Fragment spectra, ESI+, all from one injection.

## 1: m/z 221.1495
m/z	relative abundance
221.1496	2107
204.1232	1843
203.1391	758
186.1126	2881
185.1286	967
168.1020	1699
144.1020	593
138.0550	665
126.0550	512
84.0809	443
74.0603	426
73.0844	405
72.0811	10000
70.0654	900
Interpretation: C9H21N2O4+; most likely C9H20N2O4 as [M+H]+. No structure assigned. Estimated probability 0.97. Retention 20 s.
Structure candidates for C9H20N2O4 [M+H]+, most likely first: NCCCCNCC(=O)C(O)C(O)CO (in silico) (0.18) | 2-(4-aminobutylamino)oxane-3,4,5-triol, NCCCCNC1OCC(O)C(O)C1O (0.07) | other (0.75)
Fragment ions: 70.0654 = C4H8N+ | 72.0811 = C4H10N+ | 74.0603 = C3H8NO+ | 84.0809 = C5H10N+ | 126.0550 = C6H8NO2+ | 144.1020 = C7H14NO2+ | 168.1020 = C9H14NO2+ | 185.1286 = C9H17N2O2+ | 186.1126 = C9H16NO3+ | 203.1391 = C9H19N2O3+ | 204.1232 = C9H18NO4+ | 221.1496 = C9H21N2O4+ (precursor)

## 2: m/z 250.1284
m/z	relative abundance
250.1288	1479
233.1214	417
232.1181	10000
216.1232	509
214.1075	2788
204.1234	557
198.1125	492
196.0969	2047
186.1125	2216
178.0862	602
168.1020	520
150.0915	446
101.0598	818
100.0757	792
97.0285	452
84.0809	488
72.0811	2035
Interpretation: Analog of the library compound (CC(CO)NC(C=O)C(O)C(O)C(O)CO); mass difference +12.0000, +C. (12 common, 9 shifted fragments) So [M+H]+ of C10H19NO6. The link is tentative. Retention 21 s.
Fragment ions: 84.0809 = C5H10N+ | 97.0285 = C5H5O2+ | 100.0757 = C5H10NO+ | 150.0915 = C9H12NO+ | 168.1020 = C9H14NO2+ | 178.0862 = C10H12NO2+ | 186.1125 = C9H16NO3+ | 196.0969 = C10H14NO3+ | 214.1075 = C10H16NO4+ | 232.1181 = C10H18NO5+ | 250.1288 = C10H20NO6+ (precursor)

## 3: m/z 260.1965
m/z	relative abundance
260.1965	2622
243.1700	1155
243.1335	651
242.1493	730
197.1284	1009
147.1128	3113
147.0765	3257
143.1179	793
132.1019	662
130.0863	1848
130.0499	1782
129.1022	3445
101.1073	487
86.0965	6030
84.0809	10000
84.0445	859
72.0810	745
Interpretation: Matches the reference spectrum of Lysyl-Isoleucine. Formula C12H25N3O3, ion [M+H]+, structure CCC(C)C(NC(=O)C(N)CCCCN)C(=O)O. Could also be isoleucyl-lysine (CCC(C)C(N)C(=O)NC(CCCCN)C(=O)O). Retention 22 s.
Fragment ions: 72.0810 = C4H10N+ | 84.0445 = C4H6NO+ | 84.0809 = C5H10N+ | 86.0965 = C5H12N+ | 101.1073 = C5H13N2+ | 129.1022 = C6H13N2O+ | 130.0499 = C5H8NO3+ | 130.0863 = C6H12NO2+ | 132.1019 = C6H14NO2+ | 143.1179 = C7H15N2O+ | 147.0765 = C5H11N2O3+ | 147.1128 = C6H15N2O2+ | 243.1700 = C12H23N2O3+ | 260.1965 = C12H26N3O3+ (precursor)

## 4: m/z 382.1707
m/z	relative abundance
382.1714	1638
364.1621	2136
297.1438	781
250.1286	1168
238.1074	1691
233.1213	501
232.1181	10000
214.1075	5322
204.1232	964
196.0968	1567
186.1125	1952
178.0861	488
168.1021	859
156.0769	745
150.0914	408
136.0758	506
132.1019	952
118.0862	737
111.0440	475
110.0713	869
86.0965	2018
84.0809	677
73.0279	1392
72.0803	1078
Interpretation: C15H28NO10+; most likely C15H27NO10 as [M+H]+. No structure assigned. Class: Carboxylic acids and derivatives. Estimated probability 0.96. Retention 22 s.
Fragment ions: 72.0803 = C4H10N+ | 73.0279 = C3H5O2+ | 84.0809 = C5H10N+ | 86.0965 = C5H12N+ | 111.0440 = C6H7O2+ | 118.0862 = C5H12NO2+ | 132.1019 = C6H14NO2+ | 136.0758 = C8H10NO+ | 150.0914 = C9H12NO+ | 168.1021 = C9H14NO2+ | 178.0861 = C10H12NO2+ | 186.1125 = C9H16NO3+ | 196.0968 = C10H14NO3+ | 204.1232 = C9H18NO4+ | 214.1075 = C10H16NO4+ | 232.1181 = C10H18NO5+ | 238.1074 = C12H16NO4+ | 250.1286 = C10H20NO6+ | 364.1621 = C15H26NO9+ | 382.1714 = C15H28NO10+ (precursor)

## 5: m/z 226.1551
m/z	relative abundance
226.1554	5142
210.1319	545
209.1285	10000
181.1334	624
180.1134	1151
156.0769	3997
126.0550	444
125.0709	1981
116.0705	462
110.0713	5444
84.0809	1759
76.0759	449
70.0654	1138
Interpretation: The ion is C11H20N3O2+. Class: Carboxylic acids and derivatives. Estimated probability 0.95. Retention 23 s.
Fragment ions: 70.0654 = C4H8N+ | 76.0759 = C3H10NO+ | 84.0809 = C5H10N+ | 110.0713 = C5H8N3+ | 116.0705 = C5H10NO2+ | 125.0709 = C6H9N2O+ | 126.0550 = C6H8NO2+ | 156.0769 = C6H10N3O2+ | 180.1134 = C9H14N3O+ | 181.1334 = C10H17N2O+ | 209.1285 = C11H17N2O2+ | 226.1554 = C11H20N3O2+ (precursor)

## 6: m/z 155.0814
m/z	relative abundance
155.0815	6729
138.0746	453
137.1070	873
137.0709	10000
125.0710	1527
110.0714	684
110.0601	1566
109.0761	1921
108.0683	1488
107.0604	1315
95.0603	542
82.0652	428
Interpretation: C7H11N2O2+; most likely C7H10N2O2 as [M+H]+. No structure assigned. Estimated probability 0.90. Retention 24 s.
Fragment ions: 82.0652 = C5H8N+ | 95.0603 = C5H7N2+ | 107.0604 = C6H7N2+ | 108.0683 = C6H8N2+• | 109.0761 = C6H9N2+ | 110.0601 = C6H8NO+ | 125.0710 = C6H9N2O+ | 137.0709 = C7H9N2O+ | 155.0815 = C7H11N2O2+ (precursor)

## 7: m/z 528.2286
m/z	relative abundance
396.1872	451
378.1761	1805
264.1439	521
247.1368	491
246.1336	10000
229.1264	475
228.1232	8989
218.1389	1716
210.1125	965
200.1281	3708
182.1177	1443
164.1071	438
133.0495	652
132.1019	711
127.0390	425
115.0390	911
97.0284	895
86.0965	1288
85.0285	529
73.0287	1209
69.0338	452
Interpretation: The ion is C21H38NO14+. Estimated probability 0.90. Retention 25 s.
Fragment ions: 69.0338 = C4H5O+ | 73.0287 = C3H5O2+ | 85.0285 = C4H5O2+ | 86.0965 = C5H12N+ | 97.0284 = C5H5O2+ | 115.0390 = C5H7O3+ | 127.0390 = C6H7O3+ | 132.1019 = C6H14NO2+ | 133.0495 = C5H9O4+ | 164.1071 = C10H14NO+ | 182.1177 = C10H16NO2+ | 200.1281 = C10H18NO3+ | 210.1125 = C11H16NO3+ | 218.1389 = C10H20NO4+ | 228.1232 = C11H18NO4+ | 246.1336 = C11H20NO5+ | 264.1439 = C11H22NO6+ | 378.1761 = C16H28NO9+ | 396.1872 = C16H30NO10+

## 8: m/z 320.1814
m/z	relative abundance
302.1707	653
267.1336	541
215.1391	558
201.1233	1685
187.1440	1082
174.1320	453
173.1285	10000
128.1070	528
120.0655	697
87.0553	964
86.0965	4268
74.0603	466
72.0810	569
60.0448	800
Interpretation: C13H26N3O6+; most likely C13H25N3O6 as [M+H]+. No structure assigned. Estimated probability 0.95. Retention 27 s.
Structure candidates for C13H25N3O6 [M+H]+, most likely first: Thr-Leu-Ser, CC(C)CC(NC(=O)C(N)C(C)O)C(=O)NC(CO)C(=O)O (0.06) | Ser-Leu-Thr, CC(C)CC(NC(=O)C(N)CO)C(=O)NC(C(=O)O)C(C)O (0.04) | other (0.90)
Fragment ions: 60.0448 = C2H6NO+ | 72.0810 = C4H10N+ | 74.0603 = C3H8NO+ | 86.0965 = C5H12N+ | 87.0553 = C3H7N2O+ | 120.0655 = C4H10NO3+ | 128.1070 = C7H14NO+ | 173.1285 = C8H17N2O2+ | 187.1440 = C9H19N2O2+ | 201.1233 = C9H17N2O3+ | 215.1391 = C10H19N2O3+ | 267.1336 = C13H19N2O4+ | 302.1707 = C13H24N3O5+

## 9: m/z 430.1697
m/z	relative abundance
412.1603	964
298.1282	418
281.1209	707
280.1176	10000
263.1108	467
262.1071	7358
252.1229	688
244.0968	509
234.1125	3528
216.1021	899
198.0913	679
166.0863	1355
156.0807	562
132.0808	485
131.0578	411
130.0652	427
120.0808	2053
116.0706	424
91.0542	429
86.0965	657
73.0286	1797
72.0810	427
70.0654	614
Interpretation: C19H28NO10+; most likely C19H27NO10 as [M+H]+. No structure assigned. Class: Carboxylic acids and derivatives. Estimated probability 0.98. Retention 29 s.
Fragment ions: 70.0654 = C4H8N+ | 72.0810 = C4H10N+ | 73.0286 = C3H5O2+ | 86.0965 = C5H12N+ | 91.0542 = C7H7+ | 116.0706 = C5H10NO2+ | 120.0808 = C8H10N+ | 130.0652 = C9H8N+ | 132.0808 = C9H10N+ | 156.0807 = C11H10N+ | 166.0863 = C9H12NO2+ | 198.0913 = C13H12NO+ | 216.1021 = C13H14NO2+ | 234.1125 = C13H16NO3+ | 252.1229 = C13H18NO4+ | 262.1071 = C14H16NO4+ | 280.1176 = C14H18NO5+ | 298.1282 = C14H20NO6+ | 412.1603 = C19H26NO9+

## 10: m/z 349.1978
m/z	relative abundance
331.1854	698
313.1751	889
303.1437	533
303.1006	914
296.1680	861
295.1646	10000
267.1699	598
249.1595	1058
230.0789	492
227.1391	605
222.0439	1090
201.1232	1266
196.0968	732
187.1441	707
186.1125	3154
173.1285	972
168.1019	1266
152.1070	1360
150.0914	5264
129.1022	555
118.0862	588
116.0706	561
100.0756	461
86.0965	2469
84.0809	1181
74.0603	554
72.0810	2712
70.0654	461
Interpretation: C15H29N2O7+; most likely C15H28N2O7 as [M+H]+. No structure assigned. Class: Carboxylic acids and derivatives. Estimated probability 0.92. Retention 29 s.
Fragment ions: 70.0654 = C4H8N+ | 72.0810 = C4H10N+ | 74.0603 = C3H8NO+ | 84.0809 = C5H10N+ | 86.0965 = C5H12N+ | 100.0756 = C5H10NO+ | 116.0706 = C5H10NO2+ | 118.0862 = C5H12NO2+ | 129.1022 = C6H13N2O+ | 150.0914 = C9H12NO+ | 152.1070 = C9H14NO+ | 168.1019 = C9H14NO2+ | 173.1285 = C8H17N2O2+ | 186.1125 = C9H16NO3+ | 187.1441 = C9H19N2O2+ | 201.1232 = C9H17N2O3+ | 227.1391 = C11H19N2O3+ | 249.1595 = C14H21N2O2+ | 267.1699 = C14H23N2O3+ | 295.1646 = C15H23N2O4+ | 303.1437 = C14H23O7+ | 313.1751 = C15H25N2O5+ | 331.1854 = C15H27N2O6+

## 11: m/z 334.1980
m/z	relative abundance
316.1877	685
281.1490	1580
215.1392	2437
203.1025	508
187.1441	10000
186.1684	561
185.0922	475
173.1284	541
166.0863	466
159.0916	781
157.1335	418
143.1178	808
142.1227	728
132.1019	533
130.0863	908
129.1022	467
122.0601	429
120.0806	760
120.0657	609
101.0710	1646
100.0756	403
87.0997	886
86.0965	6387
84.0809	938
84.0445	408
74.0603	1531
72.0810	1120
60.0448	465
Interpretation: C14H28N3O6+; most likely C14H27N3O6 as [M+H]+. No structure assigned. Estimated probability 0.95. Retention 31 s.
Structure candidates for C14H27N3O6 [M+H]+, most likely first: Thr-Leu-Thr, CC(C)CC(NC(=O)C(N)C(C)O)C(=O)NC(C(=O)O)C(C)O (0.19) | Thr-Ile-Thr, CCC(C)C(NC(=O)C(N)C(C)O)C(=O)NC(C(=O)O)C(C)O (0.11) | other (0.70)
Fragment ions: 60.0448 = C2H6NO+ | 72.0810 = C4H10N+ | 74.0603 = C3H8NO+ | 84.0445 = C4H6NO+ | 84.0809 = C5H10N+ | 86.0965 = C5H12N+ | 100.0756 = C5H10NO+ | 101.0710 = C4H9N2O+ | 120.0657 = C4H10NO3+ | 120.0806 = C8H10N+ | 122.0601 = C7H8NO+ | 129.1022 = C6H13N2O+ | 130.0863 = C6H12NO2+ | 132.1019 = C6H14NO2+ | 142.1227 = C8H16NO+ | 143.1178 = C7H15N2O+ | 157.1335 = C8H17N2O+ | 159.0916 = C10H11N2+ | 166.0863 = C9H12NO2+ | 173.1284 = C8H17N2O2+ | 185.0922 = C8H13N2O3+ | 187.1441 = C9H19N2O2+ | 203.1025 = C8H15N2O4+ | 215.1392 = C10H19N2O3+ | 281.1490 = C14H21N2O4+ | 316.1877 = C14H26N3O5+

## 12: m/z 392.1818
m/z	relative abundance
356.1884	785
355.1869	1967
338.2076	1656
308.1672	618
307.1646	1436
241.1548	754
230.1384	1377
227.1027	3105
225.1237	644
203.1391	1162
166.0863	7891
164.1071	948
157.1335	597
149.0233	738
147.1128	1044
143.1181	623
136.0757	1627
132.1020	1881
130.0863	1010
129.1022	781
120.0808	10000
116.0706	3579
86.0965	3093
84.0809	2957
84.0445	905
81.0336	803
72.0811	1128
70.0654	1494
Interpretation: C19H26N3O6+; most likely C19H25N3O6 as [M+H]+. No structure assigned. Estimated probability 0.94. Retention 31 s.
Structure candidates for C19H25N3O6 [M+H]+, most likely first: Glu-Phe-Pro, NC(CCC(=O)O)C(=O)NC(Cc1ccccc1)C(=O)N1CCCC1C(=O)O (0.20) | other (0.80)
Fragment ions: 70.0654 = C4H8N+ | 72.0811 = C4H10N+ | 81.0336 = C5H5O+ | 84.0445 = C4H6NO+ | 84.0809 = C5H10N+ | 86.0965 = C5H12N+ | 116.0706 = C5H10NO2+ | 120.0808 = C8H10N+ | 129.1022 = C6H13N2O+ | 130.0863 = C6H12NO2+ | 132.1020 = C6H14NO2+ | 136.0757 = C8H10NO+ | 143.1181 = C7H15N2O+ | 147.1128 = C6H15N2O2+ | 149.0233 = C8H5O3+ | 157.1335 = C8H17N2O+ | 164.1071 = C10H14NO+ | 166.0863 = C9H12NO2+ | 203.1391 = C9H19N2O3+ | 225.1237 = C11H17N2O3+ | 227.1027 = C10H15N2O4+ | 230.1384 = C11H20NO4+ | 241.1548 = C12H21N2O3+ | 307.1646 = C16H23N2O4+

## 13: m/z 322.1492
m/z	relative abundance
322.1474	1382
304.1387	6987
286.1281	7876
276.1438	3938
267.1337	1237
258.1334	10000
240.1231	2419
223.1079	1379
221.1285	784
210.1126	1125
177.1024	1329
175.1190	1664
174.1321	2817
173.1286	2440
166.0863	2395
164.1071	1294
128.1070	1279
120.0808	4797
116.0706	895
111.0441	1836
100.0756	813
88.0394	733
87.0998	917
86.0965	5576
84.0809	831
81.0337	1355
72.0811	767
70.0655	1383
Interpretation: C13H24NO8+; most likely C13H23NO8 as [M+H]+. No structure assigned. Class: Carboxylic acids and derivatives. Estimated probability 0.95. Retention 32 s.
Fragment ions: 70.0655 = C4H8N+ | 72.0811 = C4H10N+ | 81.0337 = C5H5O+ | 84.0809 = C5H10N+ | 86.0965 = C5H12N+ | 88.0394 = C3H6NO2+ | 100.0756 = C5H10NO+ | 111.0441 = C6H7O2+ | 116.0706 = C5H10NO2+ | 120.0808 = C8H10N+ | 128.1070 = C7H14NO+ | 164.1071 = C10H14NO+ | 166.0863 = C9H12NO2+ | 210.1126 = C11H16NO3+ | 240.1231 = C12H18NO4+ | 258.1334 = C12H20NO5+ | 276.1438 = C12H22NO6+ | 286.1281 = C13H20NO6+ | 304.1387 = C13H22NO7+ | 322.1474 = C13H24NO8+ (precursor)

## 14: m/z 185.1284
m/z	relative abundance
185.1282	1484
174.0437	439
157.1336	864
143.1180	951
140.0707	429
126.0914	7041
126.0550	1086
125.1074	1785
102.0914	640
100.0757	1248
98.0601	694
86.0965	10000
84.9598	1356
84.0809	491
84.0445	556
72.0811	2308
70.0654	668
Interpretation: C9H17N2O2+; most likely C9H16N2O2 as [M+H]+. No structure assigned. Estimated probability 0.76. Retention 33 s.
Structure candidates for C9H16N2O2 [M+H]+, most likely first: N-[3-(2-oxopyrrolidin-1-yl)propyl]acetamide, CC(=O)NCCCN1CCCC1=O (0.25) | N-(4-acetamidobutyl)prop-2-enamide, C=CC(=O)NCCCCNC(C)=O (in silico) (0.03) | other (0.72)
Fragment ions: 70.0654 = C4H8N+ | 72.0811 = C4H10N+ | 84.0445 = C4H6NO+ | 84.0809 = C5H10N+ | 86.0965 = C5H12N+ | 98.0601 = C5H8NO+ | 100.0757 = C5H10NO+ | 102.0914 = C5H12NO+ | 125.1074 = C7H13N2+ | 126.0550 = C6H8NO2+ | 126.0914 = C7H12NO+ | 140.0707 = C7H10NO2+ | 143.1180 = C7H15N2O+ | 157.1336 = C8H17N2O+ | 185.1282 = C9H17N2O2+ (precursor)

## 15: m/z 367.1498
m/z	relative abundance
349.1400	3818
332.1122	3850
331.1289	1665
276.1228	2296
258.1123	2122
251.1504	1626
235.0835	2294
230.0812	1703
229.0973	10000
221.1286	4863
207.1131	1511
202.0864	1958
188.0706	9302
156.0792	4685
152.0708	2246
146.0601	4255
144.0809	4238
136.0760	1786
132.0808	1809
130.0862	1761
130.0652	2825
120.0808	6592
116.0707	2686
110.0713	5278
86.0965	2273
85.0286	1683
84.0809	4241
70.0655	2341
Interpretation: C17H23N2O7+; most likely C17H22N2O7 as [M+H]+. No structure assigned. Estimated probability 0.96. Retention 38 s.
Structure candidates for C17H22N2O7 [M+H]+, most likely first: 1-beta-D-Glucopyranosyl-L-tryptophan, NC(Cc1cn(C2OC(CO)C(O)C(O)C2O)c2ccccc12)C(=O)O (0.09) | Tryptophan 2-C-mannoside, NC(Cc1c(C2OC(CO)C(O)C(O)C2O)[nH]c2ccccc12)C(=O)O (0.06) | other (0.85)
Fragment ions: 70.0655 = C4H8N+ | 84.0809 = C5H10N+ | 85.0286 = C4H5O2+ | 86.0965 = C5H12N+ | 116.0707 = C5H10NO2+ | 120.0808 = C8H10N+ | 130.0652 = C9H8N+ | 130.0862 = C6H12NO2+ | 132.0808 = C9H10N+ | 136.0760 = C8H10NO+ | 144.0809 = C10H10N+ | 146.0601 = C9H8NO+ | 152.0708 = C8H10NO2+ | 188.0706 = C11H10NO2+ | 202.0864 = C12H12NO2+ | 207.1131 = C11H15N2O2+ | 221.1286 = C12H17N2O2+ | 229.0973 = C13H13N2O2+ | 230.0812 = C13H12NO3+ | 235.0835 = C12H13NO4+• | 258.1123 = C15H16NO3+ | 276.1228 = C15H18NO4+ | 331.1289 = C17H19N2O5+ | 332.1122 = C17H18NO6+ | 349.1400 = C17H21N2O6+

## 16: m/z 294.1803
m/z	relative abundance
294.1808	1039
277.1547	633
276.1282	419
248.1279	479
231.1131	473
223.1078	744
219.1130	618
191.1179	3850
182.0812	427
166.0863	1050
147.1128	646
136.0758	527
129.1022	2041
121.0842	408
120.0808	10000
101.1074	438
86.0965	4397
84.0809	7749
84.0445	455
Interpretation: The ion is C15H24N3O3+. Class: Carboxylic acids and derivatives. Estimated probability 0.99. Retention 40 s.
Fragment ions: 84.0445 = C4H6NO+ | 84.0809 = C5H10N+ | 86.0965 = C5H12N+ | 101.1074 = C5H13N2+ | 120.0808 = C8H10N+ | 129.1022 = C6H13N2O+ | 136.0758 = C8H10NO+ | 147.1128 = C6H15N2O2+ | 166.0863 = C9H12NO2+ | 182.0812 = C9H12NO3+ | 191.1179 = C11H15N2O+ | 219.1130 = C12H15N2O2+ | 223.1078 = C11H15N2O3+ | 231.1131 = C13H15N2O2+ | 248.1279 = C14H18NO3+ | 277.1547 = C15H21N2O3+ | 294.1808 = C15H24N3O3+ (precursor)

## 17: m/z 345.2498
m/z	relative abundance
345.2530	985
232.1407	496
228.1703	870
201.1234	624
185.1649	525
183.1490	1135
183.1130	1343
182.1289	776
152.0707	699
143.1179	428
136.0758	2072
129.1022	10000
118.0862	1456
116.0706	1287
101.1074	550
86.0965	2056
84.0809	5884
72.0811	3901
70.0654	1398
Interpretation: C16H33N4O4+; most likely C16H32N4O4 as [M+H]+. No structure assigned. Estimated probability 0.96. Retention 40 s.
Structure candidates for C16H32N4O4 [M+H]+, most likely first: Lys-Val-Val, CC(C)C(NC(=O)C(NC(=O)C(N)CCCCN)C(C)C)C(=O)O (0.44) | other (0.56)
Fragment ions: 70.0654 = C4H8N+ | 72.0811 = C4H10N+ | 84.0809 = C5H10N+ | 86.0965 = C5H12N+ | 101.1074 = C5H13N2+ | 116.0706 = C5H10NO2+ | 118.0862 = C5H12NO2+ | 129.1022 = C6H13N2O+ | 136.0758 = C8H10NO+ | 143.1179 = C7H15N2O+ | 152.0707 = C8H10NO2+ | 182.1289 = C9H16N3O+ | 183.1130 = C9H15N2O2+ | 183.1490 = C10H19N2O+ | 185.1649 = C10H21N2O+ | 201.1234 = C9H17N2O3+ | 228.1703 = C11H22N3O2+ | 345.2530 = C16H33N4O4+ (precursor)

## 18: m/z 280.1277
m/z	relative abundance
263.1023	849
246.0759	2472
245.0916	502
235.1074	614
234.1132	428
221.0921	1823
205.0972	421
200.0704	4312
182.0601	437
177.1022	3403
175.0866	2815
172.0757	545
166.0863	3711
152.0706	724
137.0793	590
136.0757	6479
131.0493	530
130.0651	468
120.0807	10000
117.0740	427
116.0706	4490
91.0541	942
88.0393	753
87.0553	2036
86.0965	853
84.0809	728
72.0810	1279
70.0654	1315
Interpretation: Tentative: asparaginyl-phenylalanine (C13H17N3O4, [M+H]+), NC(=O)CC(N)C(=O)NC(Cc1ccccc1)C(=O)O, or a close isomer. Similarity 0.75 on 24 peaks. Retention 44 s.
Fragment ions: 70.0654 = C4H8N+ | 72.0810 = C4H10N+ | 84.0809 = C5H10N+ | 86.0965 = C5H12N+ | 87.0553 = C3H7N2O+ | 91.0541 = C7H7+ | 120.0807 = C8H10N+ | 130.0651 = C9H8N+ | 131.0493 = C9H7O+ | 166.0863 = C9H12NO2+ | 172.0757 = C11H10NO+ | 175.0866 = C10H11N2O+ | 177.1022 = C10H13N2O+ | 182.0601 = C12H8NO+ | 200.0704 = C12H10NO2+ | 221.0921 = C11H13N2O3+ | 245.0916 = C13H13N2O3+ | 263.1023 = C13H15N2O4+

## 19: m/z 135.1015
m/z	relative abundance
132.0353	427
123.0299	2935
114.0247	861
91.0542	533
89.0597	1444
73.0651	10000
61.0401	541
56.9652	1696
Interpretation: C6H15O3+; most likely C6H14O3 as [M+H]+. No structure assigned. Estimated probability 0.96. Retention 45 s.
Structure candidates for C6H14O3 [M+H]+, most likely first: 2-(2-Ethoxyethoxy)ethanol, CCOCCOCCO (0.47) | other (0.53)
Fragment ions: 73.0651 = C4H9O+ | 89.0597 = C4H9O2+

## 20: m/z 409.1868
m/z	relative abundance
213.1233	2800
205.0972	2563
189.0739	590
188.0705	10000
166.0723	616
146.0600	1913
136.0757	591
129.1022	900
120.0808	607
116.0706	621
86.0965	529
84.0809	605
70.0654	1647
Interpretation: C11H12N2O2, [2M+H]+: Tryptophan or an isomer (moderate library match). NC(Cc1c[nH]c2ccccc12)C(=O)O. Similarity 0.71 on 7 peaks. Retention 46 s.
Fragment ions: 146.0600 = C9H8NO+ | 188.0705 = C11H10NO2+ | 205.0972 = C11H13N2O2+

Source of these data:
Source: Homo sapiens
MS platform: Q Exactive
Study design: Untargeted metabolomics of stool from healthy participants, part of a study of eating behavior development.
Clinical group: healthy
Material: stool
Extract: ethanol-water (9:1)
Method: C18 RP-UHPLC, Q Exactive, positive mode
Dataset: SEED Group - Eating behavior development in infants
